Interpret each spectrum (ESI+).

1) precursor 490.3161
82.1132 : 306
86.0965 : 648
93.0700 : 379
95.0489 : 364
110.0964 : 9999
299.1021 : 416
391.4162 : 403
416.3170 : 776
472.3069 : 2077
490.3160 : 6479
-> Ion formula C28H44NO6+; adduct and structure open. Eluted at 4.3 min.
Assigned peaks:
- m/z 490.3160 C28H44NO6+ precursor
- m/z 472.3069 C28H42NO5+ (H2O lost)
- m/z 416.3170 C26H42NO3+ (C2H2O3 lost)
- m/z 110.0964 C7H12N+
- m/z 86.0965 C5H12N+

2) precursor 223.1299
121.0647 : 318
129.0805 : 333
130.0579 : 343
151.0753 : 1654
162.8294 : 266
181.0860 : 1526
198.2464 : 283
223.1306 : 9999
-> No annotation. Eluted at 4.5 min.

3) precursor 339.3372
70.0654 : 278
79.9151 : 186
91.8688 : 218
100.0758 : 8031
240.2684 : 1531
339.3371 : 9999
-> Ion formula C21H43N2O+; adduct and structure open. Eluted at 5.2 min.
Assigned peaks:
- m/z 339.3371 C21H43N2O+ precursor
- m/z 240.2684 C16H34N+ (C5H9NO lost)
- m/z 100.0758 C5H10NO+

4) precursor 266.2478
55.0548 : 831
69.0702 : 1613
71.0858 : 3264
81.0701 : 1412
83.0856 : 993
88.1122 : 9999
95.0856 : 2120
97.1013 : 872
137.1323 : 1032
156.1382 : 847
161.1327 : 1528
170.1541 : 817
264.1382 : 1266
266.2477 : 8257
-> Ion formula C17H32NO+; adduct and structure open. Eluted at 5.4 min.
Assigned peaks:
- m/z 266.2477 C17H32NO+ precursor
- m/z 170.1541 C10H20NO+ (C7H12 lost)
- m/z 156.1382 C9H18NO+ (C8H14 lost)
- m/z 137.1323 C10H17+ (C7H15NO lost)
- m/z 97.1013 C7H13+ (C10H19NO lost)
- m/z 95.0856 C7H11+ (C10H21NO lost)
- m/z 88.1122 C5H14N+ (C12H18O lost)
- m/z 83.0856 C6H11+ (C11H21NO lost)
- m/z 81.0701 C6H9+ (C11H23NO lost)
- m/z 71.0858 C5H11+ (C12H21NO lost)
- m/z 69.0702 C5H9+ (C12H23NO lost)
- m/z 55.0548 C4H7+

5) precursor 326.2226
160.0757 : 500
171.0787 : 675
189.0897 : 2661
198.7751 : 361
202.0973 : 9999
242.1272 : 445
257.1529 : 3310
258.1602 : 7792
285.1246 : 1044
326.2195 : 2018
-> Likely formula C20H27N3O ([M+H]+, ion C20H28N3O+). Eluted at 4.7 min.
Assigned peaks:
- m/z 326.2195 C20H28N3O+ precursor
- m/z 258.1602 C15H20N3O+ (C5H8 lost)
- m/z 257.1529 C15H19N3O+•
- m/z 202.0973 C11H12N3O+ (C9H16 lost)
- m/z 189.0897 C10H11N3O+•
- m/z 160.0757 C10H10NO+ (C10H18N2 lost)

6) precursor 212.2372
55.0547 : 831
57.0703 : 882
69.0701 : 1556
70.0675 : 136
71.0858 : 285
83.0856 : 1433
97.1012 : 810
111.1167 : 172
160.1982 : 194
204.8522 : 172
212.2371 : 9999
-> Ion formula C14H30N+; adduct and structure open. Eluted at 5.4 min.
Assigned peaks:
- m/z 212.2371 C14H30N+ precursor
- m/z 111.1167 C8H15+ (C6H15N lost)
- m/z 97.1012 C7H13+ (C7H17N lost)
- m/z 83.0856 C6H11+ (C8H19N lost)
- m/z 71.0858 C5H11+ (C9H19N lost)
- m/z 69.0701 C5H9+ (C9H21N lost)
- m/z 57.0703 C4H9+ (C10H21N lost)
- m/z 55.0547 C4H7+ (C10H23N lost)

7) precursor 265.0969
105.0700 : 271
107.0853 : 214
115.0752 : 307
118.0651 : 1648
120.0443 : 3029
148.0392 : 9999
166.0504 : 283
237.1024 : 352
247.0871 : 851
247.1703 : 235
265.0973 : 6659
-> Likely formula C16H12N2O2 ([M+H]+, ion C16H13N2O2+). Eluted at 4.5 min.
Ranked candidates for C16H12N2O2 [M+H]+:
- O=C1Nc2ccccc2C(=O)N2c3ccccc3CC12, p=0.45
- 2-hydroxy-2-(1H-indol-3-yl)-1H-indol-3-one, O=C1c2ccccc2NC1(O)c1c[nH]c2ccccc12, p=0.04
- not listed, p=0.51
Assigned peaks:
- m/z 265.0973 C16H13N2O2+ precursor
- m/z 247.0871 C16H11N2O+ (H2O lost)
- m/z 148.0392 C8H6NO2+ (C8H7N lost)
- m/z 120.0443 C7H6NO+ (C9H7NO lost)
- m/z 118.0651 C8H8N+ (C8H5NO2 lost)

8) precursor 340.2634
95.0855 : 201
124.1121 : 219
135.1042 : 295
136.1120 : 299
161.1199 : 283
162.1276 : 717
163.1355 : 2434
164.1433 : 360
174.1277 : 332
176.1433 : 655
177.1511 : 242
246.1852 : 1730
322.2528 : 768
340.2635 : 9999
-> Likely formula C23H33NO ([M+H]+, ion C23H34NO+). Eluted at 4.1 min.
Assigned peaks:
- m/z 340.2635 C23H34NO+ precursor
- m/z 322.2528 C23H32N+ (H2O lost)
- m/z 246.1852 C16H24NO+ (C7H10 lost)
- m/z 176.1433 C12H18N+ (C11H16O lost)
- m/z 174.1277 C12H16N+ (C11H18O lost)
- m/z 164.1433 C11H18N+ (C12H16O lost)
- m/z 163.1355 C11H17N+•
- m/z 162.1276 C11H16N+ (C12H18O lost)
- m/z 161.1199 C11H15N+•
- m/z 136.1120 C9H14N+
- m/z 135.1042 C9H13N+•
- m/z 124.1121 C8H14N+
- m/z 95.0855 C7H11+

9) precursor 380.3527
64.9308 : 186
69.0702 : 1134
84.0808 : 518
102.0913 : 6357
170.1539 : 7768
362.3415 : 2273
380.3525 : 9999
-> Ion formula C24H46NO2+; adduct and structure open. Eluted at 5.2 min.
Assigned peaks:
- m/z 380.3525 C24H46NO2+ precursor
- m/z 362.3415 C24H44NO+ (H2O lost)
- m/z 170.1539 C10H20NO+
- m/z 102.0913 C5H12NO+
- m/z 84.0808 C5H10N+
- m/z 69.0702 C5H9+

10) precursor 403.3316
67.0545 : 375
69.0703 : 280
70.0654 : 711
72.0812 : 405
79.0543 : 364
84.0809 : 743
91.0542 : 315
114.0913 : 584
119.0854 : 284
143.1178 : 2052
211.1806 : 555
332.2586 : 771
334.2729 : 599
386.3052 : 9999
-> Ion formula C25H43N2O2+; adduct and structure open. Eluted at 5.4 min.
Assigned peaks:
- m/z 386.3052 C25H40NO2+ (NH3 lost)
- m/z 334.2729 C21H36NO2+ (C4H7N lost)
- m/z 332.2586 C21H34NO2+ (C4H9N lost)
- m/z 211.1806 C12H23N2O+ (C13H20O lost)
- m/z 143.1178 C7H15N2O+
- m/z 114.0913 C6H12NO+
- m/z 84.0809 C5H10N+
- m/z 72.0812 C4H10N+
- m/z 70.0654 C4H8N+

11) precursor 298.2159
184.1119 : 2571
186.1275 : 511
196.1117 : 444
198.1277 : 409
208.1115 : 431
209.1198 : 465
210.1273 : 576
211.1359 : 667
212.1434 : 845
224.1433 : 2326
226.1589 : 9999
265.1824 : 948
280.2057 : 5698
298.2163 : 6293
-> Ion formula C20H28NO+; adduct and structure open. Eluted at 4.4 min.
Assigned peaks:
- m/z 298.2163 C20H28NO+ precursor
- m/z 280.2057 C20H26N+ (H2O lost)
- m/z 226.1589 C16H20N+ (C4H8O lost)
- m/z 224.1433 C16H18N+ (C4H10O lost)
- m/z 212.1434 C15H18N+ (C5H10O lost)
- m/z 210.1273 C15H16N+ (C5H12O lost)
- m/z 198.1277 C14H16N+ (C6H12O lost)
- m/z 196.1117 C14H14N+ (C6H14O lost)
- m/z 186.1275 C13H16N+ (C7H12O lost)
- m/z 184.1119 C13H14N+ (C7H14O lost)

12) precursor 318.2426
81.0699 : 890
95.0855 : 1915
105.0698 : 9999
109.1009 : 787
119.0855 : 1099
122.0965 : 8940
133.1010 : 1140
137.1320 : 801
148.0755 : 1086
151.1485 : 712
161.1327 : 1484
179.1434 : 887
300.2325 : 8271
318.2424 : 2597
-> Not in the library, but it fragments like 3-hydroxydecanoyl phenethylamine (CCCCCCCC(O)CC(=O)NCCc1ccccc1) offset by +26.0157 = +C2H2. 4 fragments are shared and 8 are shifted. So [M+H]+ of C20H31NO2. Reads as C2H2 more (two carbons and a double bond). The formula is firmer than the structure. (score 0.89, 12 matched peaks). Eluted at 5.5 min.
Assigned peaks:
- m/z 318.2424 C20H32NO2+ precursor
- m/z 300.2325 C20H30NO+ (H2O lost)
- m/z 179.1434 C12H19O+ (C8H13NO lost)
- m/z 161.1327 C12H17+ (C8H15NO2 lost)
- m/z 148.0755 C9H10NO+ (C11H22O lost)
- m/z 133.1010 C10H13+ (C10H19NO2 lost)
- m/z 122.0965 C8H12N+ (C12H20O2 lost)
- m/z 119.0855 C9H11+ (C11H21NO2 lost)
- m/z 109.1009 C8H13+
- m/z 105.0698 C8H9+
- m/z 95.0855 C7H11+
- m/z 81.0699 C6H9+

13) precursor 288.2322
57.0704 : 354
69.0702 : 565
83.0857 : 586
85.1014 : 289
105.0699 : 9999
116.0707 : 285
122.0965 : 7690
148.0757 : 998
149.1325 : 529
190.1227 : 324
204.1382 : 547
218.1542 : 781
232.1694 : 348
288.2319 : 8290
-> Ion formula C19H30NO+; adduct and structure open. Eluted at 5.2 min.
Assigned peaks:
- m/z 288.2319 C19H30NO+ precursor
- m/z 218.1542 C14H20NO+ (C5H10 lost)
- m/z 204.1382 C13H18NO+ (C6H12 lost)
- m/z 149.1325 C11H17+ (C8H13NO lost)
- m/z 148.0757 C9H10NO+ (C10H20 lost)
- m/z 122.0965 C8H12N+ (C11H18O lost)
- m/z 105.0699 C8H9+ (C11H21NO lost)
- m/z 83.0857 C6H11+
- m/z 69.0702 C5H9+

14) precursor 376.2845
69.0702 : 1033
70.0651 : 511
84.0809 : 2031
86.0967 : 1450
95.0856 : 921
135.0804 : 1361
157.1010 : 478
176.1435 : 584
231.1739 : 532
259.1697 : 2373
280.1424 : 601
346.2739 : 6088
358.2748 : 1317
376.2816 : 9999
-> No annotation. Eluted at 4.2 min.

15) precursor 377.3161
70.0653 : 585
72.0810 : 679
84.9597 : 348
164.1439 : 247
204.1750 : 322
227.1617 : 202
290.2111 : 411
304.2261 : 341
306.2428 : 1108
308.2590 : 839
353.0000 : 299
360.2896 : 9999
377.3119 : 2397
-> Ion formula C23H41N2O2+; adduct and structure open. Eluted at 5.0 min.
Assigned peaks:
- m/z 377.3119 C23H41N2O2+ precursor
- m/z 360.2896 C23H38NO2+ (NH3 lost)
- m/z 308.2590 C19H34NO2+ (C4H7N lost)
- m/z 306.2428 C19H32NO2+ (C4H9N lost)
- m/z 290.2111 C18H28NO2+ (C5H13N lost)
- m/z 72.0810 C4H10N+
- m/z 70.0653 C4H8N+

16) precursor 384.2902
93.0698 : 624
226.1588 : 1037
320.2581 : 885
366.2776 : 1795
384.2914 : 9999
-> Ion formula C25H38NO2+; adduct and structure open. Eluted at 4.9 min.
Ranked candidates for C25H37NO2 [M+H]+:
- COc1cccc2c1C13CCNC(C2)C12CCC(C3)C(C(C)(O)C(C)(C)C)C2, p=0.06
- CC(=O)C1(O)CCC2C3CC=C4C=C(N5CCCC5)CCC4(C)C3CCC21C, p=0.03
- CC12CC3C=CC1C(O)C14CC5CCCNC5C5CCCC51CC4C(O)(C3)C2, p=0.03
- not listed, p=0.88
Assigned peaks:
- m/z 384.2914 C25H38NO2+ precursor
- m/z 366.2776 C25H36NO+ (H2O lost)
- m/z 320.2581 C20H34NO2+ (C5H4 lost)
- m/z 226.1588 C16H20N+ (C9H18O2 lost)
- m/z 93.0698 C7H9+

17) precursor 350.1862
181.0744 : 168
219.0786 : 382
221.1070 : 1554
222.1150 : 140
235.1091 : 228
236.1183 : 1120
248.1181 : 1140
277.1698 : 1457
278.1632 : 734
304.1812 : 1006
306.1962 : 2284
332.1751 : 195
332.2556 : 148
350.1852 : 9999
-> Likely formula C21H23N3O2 ([M+H]+, ion C21H24N3O2+). Eluted at 4.3 min.
Assigned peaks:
- m/z 350.1852 C21H24N3O2+ precursor
- m/z 332.1751 C21H22N3O+ (H2O lost)
- m/z 306.1962 C20H24N3+ (CO2 lost)
- m/z 304.1812 C20H22N3+ (CH2O2 lost)
- m/z 277.1698 C19H21N2+ (C2H3NO2 lost)
- m/z 248.1181 C16H14N3+ (C5H10O2 lost)
- m/z 236.1183 C15H14N3+ (C6H10O2 lost)
- m/z 221.1070 C15H13N2+ (C6H11NO2 lost)
- m/z 219.0786 C14H9N3+•

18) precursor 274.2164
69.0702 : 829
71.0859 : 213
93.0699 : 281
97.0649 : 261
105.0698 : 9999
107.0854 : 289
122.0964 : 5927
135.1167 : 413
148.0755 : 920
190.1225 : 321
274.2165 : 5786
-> Level 3: related to the [M+H-H2O]+ ion of 3-hydroxylauroyl phenethylamine, CCCCCCCCCC(O)CC(=O)NCCc1ccccc1, with -C2H4 (-28.0313 Da). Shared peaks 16, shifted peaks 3. That gives C18H28NO+. Eluted at 4.9 min.
Assigned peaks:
- m/z 274.2165 C18H28NO+ precursor
- m/z 190.1225 C12H16NO+ (C6H12 lost)
- m/z 148.0755 C9H10NO+ (C9H18 lost)
- m/z 135.1167 C10H15+ (C8H13NO lost)
- m/z 122.0964 C8H12N+ (C10H16O lost)
- m/z 107.0854 C8H11+ (C10H17NO lost)
- m/z 105.0698 C8H9+ (C10H19NO lost)
- m/z 97.0649 C6H9O+ (C12H19N lost)
- m/z 93.0699 C7H9+ (C11H19NO lost)
- m/z 71.0859 C5H11+
- m/z 69.0702 C5H9+

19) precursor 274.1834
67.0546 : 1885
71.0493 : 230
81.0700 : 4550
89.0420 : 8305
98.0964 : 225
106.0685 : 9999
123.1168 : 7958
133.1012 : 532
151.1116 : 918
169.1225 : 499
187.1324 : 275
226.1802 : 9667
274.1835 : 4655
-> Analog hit: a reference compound | CSCCCNC(=O)CCCCCCCCCO | [M+H]+ | delta -2.0157 | -H2. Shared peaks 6, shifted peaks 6. Formula C14H27NO2S, [M+H]+. The link is tentative. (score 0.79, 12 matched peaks). Eluted at 4.5 min.
Assigned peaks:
- m/z 274.1835 C14H28NO2S+ precursor
- m/z 226.1802 C13H24NO2+ (CH4S lost)
- m/z 169.1225 C10H17O2+ (C4H11NS lost)
- m/z 151.1116 C10H15O+ (C4H13NOS lost)
- m/z 133.1012 C10H13+ (C4H15NO2S lost)
- m/z 106.0685 C4H12NS+ (C10H16O2 lost)
- m/z 89.0420 C4H9S+ (C10H19NO2 lost)
- m/z 81.0700 C6H9+ (C8H19NO2S lost)
- m/z 67.0546 C5H7+

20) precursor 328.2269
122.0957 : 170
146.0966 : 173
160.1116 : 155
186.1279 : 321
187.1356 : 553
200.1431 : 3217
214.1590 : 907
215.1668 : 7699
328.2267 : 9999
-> Ion formula C21H30NO2+; adduct and structure open. Eluted at 4.4 min.
Assigned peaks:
- m/z 328.2267 C21H30NO2+ precursor
- m/z 215.1668 C15H21N+•
- m/z 214.1590 C15H20N+ (C6H10O2 lost)
- m/z 200.1431 C14H18N+ (C7H12O2 lost)
- m/z 186.1279 C13H16N+ (C8H14O2 lost)

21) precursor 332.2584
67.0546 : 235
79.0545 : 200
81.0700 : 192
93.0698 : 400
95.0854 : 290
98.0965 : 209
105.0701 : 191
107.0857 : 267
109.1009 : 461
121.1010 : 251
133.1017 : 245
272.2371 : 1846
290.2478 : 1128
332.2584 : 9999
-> Ion formula C21H34NO2+; adduct and structure open. Eluted at 4.5 min.
Assigned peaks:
- m/z 332.2584 C21H34NO2+ precursor
- m/z 290.2478 C19H32NO+ (C2H2O lost)
- m/z 272.2371 C19H30N+ (C2H4O2 lost)
- m/z 133.1017 C10H13+ (C11H21NO2 lost)
- m/z 121.1010 C9H13+
- m/z 109.1009 C8H13+
- m/z 107.0857 C8H11+
- m/z 105.0701 C8H9+
- m/z 98.0965 C6H12N+
- m/z 95.0854 C7H11+
- m/z 93.0698 C7H9+
- m/z 81.0700 C6H9+
- m/z 79.0545 C6H7+
- m/z 67.0546 C5H7+

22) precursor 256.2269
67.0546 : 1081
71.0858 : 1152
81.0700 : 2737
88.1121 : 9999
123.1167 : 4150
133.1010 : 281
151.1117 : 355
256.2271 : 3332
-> Likely formula C15H29NO2 ([M+H]+, ion C15H30NO2+). Eluted at 5.0 min.
Assigned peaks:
- m/z 256.2271 C15H30NO2+ precursor
- m/z 123.1167 C9H15+ (C6H15NO2 lost)
- m/z 88.1121 C5H14N+ (C10H16O2 lost)
- m/z 81.0700 C6H9+ (C9H21NO2 lost)
- m/z 71.0858 C5H11+ (C10H19NO2 lost)
- m/z 67.0546 C5H7+ (C10H23NO2 lost)

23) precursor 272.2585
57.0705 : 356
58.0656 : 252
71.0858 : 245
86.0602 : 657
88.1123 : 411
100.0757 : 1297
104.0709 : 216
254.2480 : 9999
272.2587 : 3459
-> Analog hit: 3-hydroxyheptadecanoyl amylamine | CCCCCCCCCCCCCCC(O)CC(=O)NCCCCC | [M+H]+ | delta -84.0939 | -C6H12. 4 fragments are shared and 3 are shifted. That gives C16H33NO2 ([M+H]+). Probably C6H12 fewer (shorter chain); the site is not known. The scaffold is a hypothesis. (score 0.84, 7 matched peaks). Eluted at 5.2 min.
Assigned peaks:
- m/z 272.2587 C16H34NO2+ precursor
- m/z 254.2480 C16H32NO+ (H2O lost)
- m/z 100.0757 C5H10NO+ (C11H24O lost)
- m/z 88.1123 C5H14N+ (C11H20O2 lost)
- m/z 86.0602 C4H8NO+ (C12H26O lost)
- m/z 71.0858 C5H11+
- m/z 57.0705 C4H9+

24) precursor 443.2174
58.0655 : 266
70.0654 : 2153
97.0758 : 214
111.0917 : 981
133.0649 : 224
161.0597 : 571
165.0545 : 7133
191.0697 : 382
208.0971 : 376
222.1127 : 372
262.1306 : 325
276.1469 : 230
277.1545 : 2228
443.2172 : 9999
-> Ion formula C24H31N2O6+; adduct and structure open. Eluted at 4.6 min.
Assigned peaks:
- m/z 443.2172 C24H31N2O6+ precursor
- m/z 277.1545 C15H21N2O3+ (C9H10O3 lost)
- m/z 222.1127 C12H16NO3+
- m/z 208.0971 C11H14NO3+
- m/z 191.0697 C11H11O3+
- m/z 165.0545 C9H9O3+
- m/z 161.0597 C10H9O2+
- m/z 111.0917 C6H11N2+
- m/z 70.0654 C4H8N+

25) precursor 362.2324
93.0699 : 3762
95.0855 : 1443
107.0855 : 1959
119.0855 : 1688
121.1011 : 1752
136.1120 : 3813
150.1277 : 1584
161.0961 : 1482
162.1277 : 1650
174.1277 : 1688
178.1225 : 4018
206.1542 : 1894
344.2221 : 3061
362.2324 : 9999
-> Likely formula C21H31NO4 ([M+H]+, ion C21H32NO4+). Eluted at 4.1 min.
Assigned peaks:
- m/z 362.2324 C21H32NO4+ precursor
- m/z 344.2221 C21H30NO3+ (H2O lost)
- m/z 206.1542 C13H20NO+ (C8H12O3 lost)
- m/z 178.1225 C11H16NO+ (C10H16O3 lost)
- m/z 174.1277 C12H16N+ (C9H16O4 lost)
- m/z 162.1277 C11H16N+
- m/z 161.0961 C11H13O+
- m/z 150.1277 C10H16N+
- m/z 136.1120 C9H14N+
- m/z 121.1011 C9H13+
- m/z 119.0855 C9H11+
- m/z 107.0855 C8H11+
- m/z 95.0855 C7H11+
- m/z 93.0699 C7H9+

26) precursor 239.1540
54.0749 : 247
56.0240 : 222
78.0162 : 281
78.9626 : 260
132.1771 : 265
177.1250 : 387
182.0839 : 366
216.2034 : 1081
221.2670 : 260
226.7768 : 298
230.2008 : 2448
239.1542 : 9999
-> No confident match or formula. Eluted at 4.0 min.

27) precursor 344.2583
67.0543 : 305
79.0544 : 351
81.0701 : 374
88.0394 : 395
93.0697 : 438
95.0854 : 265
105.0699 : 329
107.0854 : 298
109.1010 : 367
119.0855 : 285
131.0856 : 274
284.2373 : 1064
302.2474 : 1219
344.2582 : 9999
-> Ion formula C22H34NO2+; adduct and structure open. Eluted at 4.7 min.
Assigned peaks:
- m/z 344.2582 C22H34NO2+ precursor
- m/z 302.2474 C20H32NO+ (C2H2O lost)
- m/z 284.2373 C20H30N+ (C2H4O2 lost)
- m/z 131.0856 C10H11+
- m/z 119.0855 C9H11+
- m/z 109.1010 C8H13+
- m/z 107.0854 C8H11+
- m/z 105.0699 C8H9+
- m/z 95.0854 C7H11+
- m/z 93.0697 C7H9+
- m/z 88.0394 C3H6NO2+
- m/z 81.0701 C6H9+
- m/z 79.0544 C6H7+
- m/z 67.0543 C5H7+

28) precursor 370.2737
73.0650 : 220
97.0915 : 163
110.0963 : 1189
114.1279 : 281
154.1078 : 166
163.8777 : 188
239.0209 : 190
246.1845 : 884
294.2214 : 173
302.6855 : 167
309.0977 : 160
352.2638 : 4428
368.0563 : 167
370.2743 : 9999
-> Ion formula C24H36NO2+; adduct and structure open. Eluted at 4.4 min.
Assigned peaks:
- m/z 370.2743 C24H36NO2+ precursor
- m/z 352.2638 C24H34NO+ (H2O lost)
- m/z 246.1845 C16H24NO+ (C8H12O lost)
- m/z 114.1279 C7H16N+
- m/z 110.0963 C7H12N+
- m/z 73.0650 C4H9O+

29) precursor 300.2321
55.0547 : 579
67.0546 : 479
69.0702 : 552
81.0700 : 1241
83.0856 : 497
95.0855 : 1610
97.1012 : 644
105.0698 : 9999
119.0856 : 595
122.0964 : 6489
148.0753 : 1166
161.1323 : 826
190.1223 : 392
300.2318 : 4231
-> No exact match. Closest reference: 3-hydroxylauroyl phenethylamine, CCCCCCCCCC(O)CC(=O)NCCc1ccccc1 ([M+H-H2O]+ 302.2478), shifted by -2.0157 (-H2). (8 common, 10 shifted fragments) That gives C20H30NO+. The link is tentative. Eluted at 5.5 min.
Assigned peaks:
- m/z 300.2318 C20H30NO+ precursor
- m/z 190.1223 C12H16NO+ (C8H14 lost)
- m/z 161.1323 C12H17+ (C8H13NO lost)
- m/z 148.0753 C9H10NO+ (C11H20 lost)
- m/z 122.0964 C8H12N+ (C12H18O lost)
- m/z 119.0856 C9H11+ (C11H19NO lost)
- m/z 105.0698 C8H9+ (C12H21NO lost)
- m/z 97.1012 C7H13+
- m/z 95.0855 C7H11+
- m/z 83.0856 C6H11+
- m/z 81.0700 C6H9+
- m/z 69.0702 C5H9+
- m/z 67.0546 C5H7+
- m/z 55.0547 C4H7+

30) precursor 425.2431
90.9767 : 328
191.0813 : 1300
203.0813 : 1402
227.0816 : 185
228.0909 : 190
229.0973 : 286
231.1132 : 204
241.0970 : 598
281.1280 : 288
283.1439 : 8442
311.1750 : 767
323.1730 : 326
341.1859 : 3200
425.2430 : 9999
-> Likely formula C25H32N2O4 ([M+H]+, ion C25H33N2O4+). Eluted at 4.4 min.
Assigned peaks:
- m/z 425.2430 C25H33N2O4+ precursor
- m/z 341.1859 C20H25N2O3+ (C5H8O lost)
- m/z 311.1750 C19H23N2O2+ (C6H10O2 lost)
- m/z 283.1439 C17H19N2O2+ (C8H14O2 lost)
- m/z 241.0970 C14H13N2O2+ (C11H20O2 lost)
- m/z 203.0813 C11H11N2O2+
- m/z 191.0813 C10H11N2O2+

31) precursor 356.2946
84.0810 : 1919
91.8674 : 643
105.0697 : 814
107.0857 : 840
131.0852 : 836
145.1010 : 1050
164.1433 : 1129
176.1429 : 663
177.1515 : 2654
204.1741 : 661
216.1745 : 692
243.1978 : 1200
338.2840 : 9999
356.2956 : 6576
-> Ion formula C24H38NO+; adduct and structure open. Eluted at 4.4 min.
Ranked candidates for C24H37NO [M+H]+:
- CC12CCC(N3CCCCC3)=CC1=CCC1C2CCC2(C)C(O)CCC12, p=0.11
- CC12CCC(N3CCCC3)=CC1=CCC1C2CCC2(C)C1CCC2(C)O, p=0.09
- CC1C=C2CC(O)CCC2(C)C2CCC3(C)C(N4CCCC4)=CCC3C12, p=0.05
- not listed, p=0.75
Assigned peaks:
- m/z 356.2956 C24H38NO+ precursor
- m/z 338.2840 C24H36N+ (H2O lost)
- m/z 243.1978 C17H25N+•
- m/z 216.1745 C15H22N+ (C9H16O lost)
- m/z 204.1741 C14H22N+ (C10H16O lost)
- m/z 177.1515 C12H19N+•
- m/z 176.1429 C12H18N+ (C12H20O lost)
- m/z 164.1433 C11H18N+ (C13H20O lost)
- m/z 145.1010 C11H13+
- m/z 131.0852 C10H11+
- m/z 107.0857 C8H11+
- m/z 105.0697 C8H9+
- m/z 84.0810 C5H10N+

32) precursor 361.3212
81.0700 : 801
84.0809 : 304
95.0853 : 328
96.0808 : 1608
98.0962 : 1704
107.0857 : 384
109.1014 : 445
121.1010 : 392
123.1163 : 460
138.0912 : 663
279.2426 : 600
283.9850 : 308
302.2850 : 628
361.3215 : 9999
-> Ion formula C23H41N2O+; adduct and structure open. Eluted at 4.6 min.
Assigned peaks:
- m/z 361.3215 C23H41N2O+ precursor
- m/z 302.2850 C21H36N+ (C2H5NO lost)
- m/z 279.2426 C17H31N2O+ (C6H10 lost)
- m/z 138.0912 C8H12NO+
- m/z 123.1163 C9H15+
- m/z 121.1010 C9H13+
- m/z 109.1014 C8H13+
- m/z 107.0857 C8H11+
- m/z 98.0962 C6H12N+
- m/z 96.0808 C6H10N+
- m/z 95.0853 C7H11+
- m/z 84.0809 C5H10N+
- m/z 81.0700 C6H9+

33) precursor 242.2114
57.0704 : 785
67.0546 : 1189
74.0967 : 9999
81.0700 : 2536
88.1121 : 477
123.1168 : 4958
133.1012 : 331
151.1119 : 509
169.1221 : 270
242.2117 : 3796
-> Likely formula C14H27NO2 ([M+H]+, ion C14H28NO2+). Eluted at 4.6 min.
Assigned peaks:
- m/z 242.2117 C14H28NO2+ precursor
- m/z 123.1168 C9H15+ (C5H13NO2 lost)
- m/z 88.1121 C5H14N+ (C9H14O2 lost)
- m/z 81.0700 C6H9+ (C8H19NO2 lost)
- m/z 74.0967 C4H12N+ (C10H16O2 lost)
- m/z 67.0546 C5H7+ (C9H21NO2 lost)
- m/z 57.0704 C4H9+ (C10H19NO2 lost)

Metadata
Source given for the study: environmental samples
MS platform: Q Exactive
Method: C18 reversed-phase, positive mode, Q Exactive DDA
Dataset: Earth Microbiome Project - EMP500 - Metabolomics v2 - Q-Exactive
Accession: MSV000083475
